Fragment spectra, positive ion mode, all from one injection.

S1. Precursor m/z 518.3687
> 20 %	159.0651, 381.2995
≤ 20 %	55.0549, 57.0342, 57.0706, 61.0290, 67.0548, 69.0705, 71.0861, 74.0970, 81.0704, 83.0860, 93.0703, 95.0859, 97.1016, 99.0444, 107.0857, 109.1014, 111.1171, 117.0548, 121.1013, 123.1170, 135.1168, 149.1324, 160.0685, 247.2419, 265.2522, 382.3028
C27H52NO8+; most likely C27H48O8 as [M+NH4]+. No structure assigned. (p = 0.96). Retention 10.4 min.
Peak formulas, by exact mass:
- 57.0342 C3H5O+
- 67.0548 C5H7+
- 69.0705 C5H9+
- 81.0704 C6H9+
- 83.0860 C6H11+
- 95.0859 C7H11+
- 97.1016 C7H13+
- 109.1014 C8H13+
- 117.0548 C5H9O3+
- 159.0651 C7H11O4+
- 265.2522 C18H33O+
- 381.2995 C23H41O4+
Candidates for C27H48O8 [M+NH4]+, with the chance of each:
- 0.45 2,3-diacetyloxypropyl 12-acetyloxyoctadecanoate, CCCCCCC(CCCCCCCCCCC(=O)OCC(COC(C)=O)OC(C)=O)OC(C)=O
- 0.07 1,3-diacetyloxypropan-2-yl 12-acetyloxyoctadecanoate, CCCCCCC(CCCCCCCCCCC(=O)OC(COC(C)=O)COC(C)=O)OC(C)=O
- 0.06 CCCCCCCC(CCCCCCCCCC(=O)OCC(COC(C)=O)OC(C)=O)OC(C)=O
- 0.04 2,3-diacetyloxypropyl 9-acetyloxyoctadecanoate, CCCCCCCCCC(CCCCCCCC(=O)OCC(COC(C)=O)OC(C)=O)OC(C)=O
- 0.03 1,3-diacetyloxypropan-2-yl 10-acetyloxyoctadecanoate, CCCCCCCCC(CCCCCCCCC(=O)OC(COC(C)=O)COC(C)=O)OC(C)=O
- 0.35 none of these

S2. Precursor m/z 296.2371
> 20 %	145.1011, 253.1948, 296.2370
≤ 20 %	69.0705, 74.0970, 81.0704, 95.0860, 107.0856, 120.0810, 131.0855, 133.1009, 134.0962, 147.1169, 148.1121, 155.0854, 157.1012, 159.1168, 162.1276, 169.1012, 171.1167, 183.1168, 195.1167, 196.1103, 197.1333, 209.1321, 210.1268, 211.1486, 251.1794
The ion is C21H30N+. (p = 0.94). Retention 10.5 min.
Peak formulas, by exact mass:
- 69.0705 C5H9+
- 74.0970 C4H12N+
- 81.0704 C6H9+
- 95.0860 C7H11+
- 107.0856 C8H11+
- 120.0810 C8H10N+
- 134.0962 C9H12N+
- 148.1121 C10H14N+
- 155.0854 C12H11+
- 162.1276 C11H16N+
- 169.1012 C13H13+
- 183.1168 C14H15+
- 195.1167 C15H15+
- 197.1333 C15H17+ loss of C6H13N
- 209.1321 C16H17+ loss of C5H13N
- 211.1486 C16H19+ loss of C5H11N
- 251.1794 C19H23+ loss of C2H7N
- 253.1948 C19H25+ loss of C2H5N
- 296.2370 C21H30N+ (precursor)

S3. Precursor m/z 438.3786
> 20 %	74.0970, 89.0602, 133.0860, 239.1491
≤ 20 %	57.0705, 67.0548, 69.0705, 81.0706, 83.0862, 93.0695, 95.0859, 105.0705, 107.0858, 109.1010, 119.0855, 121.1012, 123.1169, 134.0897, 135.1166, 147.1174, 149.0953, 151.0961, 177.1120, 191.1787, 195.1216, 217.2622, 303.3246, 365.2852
The ion is C23H52NO6+. Likely class: Organooxygen compounds. (p = 0.97). Retention 10.5 min.
Peak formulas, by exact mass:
- 57.0705 C4H9+
- 67.0548 C5H7+
- 69.0705 C5H9+
- 81.0706 C6H9+
- 83.0862 C6H11+
- 93.0695 C7H9+
- 95.0859 C7H11+
- 105.0705 C8H9+
- 107.0858 C8H11+
- 109.1010 C8H13+
- 119.0855 C9H11+
- 123.1169 C9H15+
- 151.0961 C6H15O4+
- 191.1787 C14H23+
- 239.1491 C10H23O6+

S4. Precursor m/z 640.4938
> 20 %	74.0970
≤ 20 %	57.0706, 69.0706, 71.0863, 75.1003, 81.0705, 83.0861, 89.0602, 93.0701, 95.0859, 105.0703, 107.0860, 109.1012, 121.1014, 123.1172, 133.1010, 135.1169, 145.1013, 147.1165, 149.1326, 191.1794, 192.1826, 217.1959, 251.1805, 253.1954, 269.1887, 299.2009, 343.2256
The ion is C40H66NO5+. (p = 0.98). Retention 10.6 min.
Peak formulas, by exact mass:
- 57.0706 C4H9+
- 191.1794 C14H23+

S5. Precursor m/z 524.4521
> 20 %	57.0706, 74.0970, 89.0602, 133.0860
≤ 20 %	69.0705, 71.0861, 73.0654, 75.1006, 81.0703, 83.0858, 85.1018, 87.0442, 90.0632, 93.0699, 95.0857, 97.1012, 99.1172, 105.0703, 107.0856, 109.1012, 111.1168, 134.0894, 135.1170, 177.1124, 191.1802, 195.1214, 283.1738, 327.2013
The ion is C28H62NO7+. Likely class: Organooxygen compounds. (p = 0.99). Retention 10.6 min.
Peak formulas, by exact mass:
- 57.0706 C4H9+
- 71.0861 C5H11+
- 85.1018 C6H13+

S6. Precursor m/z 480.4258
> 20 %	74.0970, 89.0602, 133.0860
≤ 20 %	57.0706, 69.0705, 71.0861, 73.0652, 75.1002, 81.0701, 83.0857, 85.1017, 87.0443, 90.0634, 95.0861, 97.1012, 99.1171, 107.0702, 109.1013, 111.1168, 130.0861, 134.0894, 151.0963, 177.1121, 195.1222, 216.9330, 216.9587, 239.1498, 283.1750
The ion is C26H58NO6+. (p = 0.98). Retention 10.6 min.
Peak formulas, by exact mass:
- 57.0706 C4H9+
- 71.0861 C5H11+
- 85.1017 C6H13+
- 239.1498 C10H23O6+

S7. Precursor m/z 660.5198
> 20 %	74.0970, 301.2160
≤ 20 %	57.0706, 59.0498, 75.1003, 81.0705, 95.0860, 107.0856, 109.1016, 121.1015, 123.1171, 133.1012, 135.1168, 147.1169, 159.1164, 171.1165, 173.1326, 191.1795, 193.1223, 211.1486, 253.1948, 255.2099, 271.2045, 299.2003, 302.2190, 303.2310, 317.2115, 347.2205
The ion is C40H70NO6+. (p = 0.93). Retention 10.6 min.
Peak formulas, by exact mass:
- 57.0706 C4H9+
- 95.0860 C7H11+
- 109.1016 C8H13+
- 123.1171 C9H15+
- 191.1795 C14H23+
- 193.1223 C12H17O2+
- 253.1948 C19H25+
- 299.2003 C20H27O2+
- 301.2160 C20H29O2+

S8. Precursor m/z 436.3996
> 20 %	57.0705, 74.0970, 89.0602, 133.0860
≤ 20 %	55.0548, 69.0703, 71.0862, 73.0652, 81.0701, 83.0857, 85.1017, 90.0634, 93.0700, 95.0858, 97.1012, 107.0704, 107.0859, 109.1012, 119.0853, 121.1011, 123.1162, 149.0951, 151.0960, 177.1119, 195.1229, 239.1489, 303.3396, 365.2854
The ion is C24H54NO5+. Likely class: Organooxygen compounds. (p = 0.99). Retention 10.6 min.
Peak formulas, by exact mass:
- 57.0705 C4H9+
- 69.0703 C5H9+
- 71.0862 C5H11+
- 81.0701 C6H9+
- 85.1017 C6H13+
- 95.0858 C7H11+
- 151.0960 C6H15O4+
- 195.1229 C8H19O5+

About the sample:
Source given for the study: environmental samples
Acquired on: Q Exactive HF
Study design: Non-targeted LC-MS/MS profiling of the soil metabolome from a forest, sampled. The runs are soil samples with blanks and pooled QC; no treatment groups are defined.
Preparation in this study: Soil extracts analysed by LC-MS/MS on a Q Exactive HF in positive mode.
This injection: material: forest soil; method: positive mode LC-MS/MS, Q Exactive HF; setting: forest
Project: Tuebingen Forest Soil Meta-Metabolome
Tags: Soil, Meta-Metabolome
Repository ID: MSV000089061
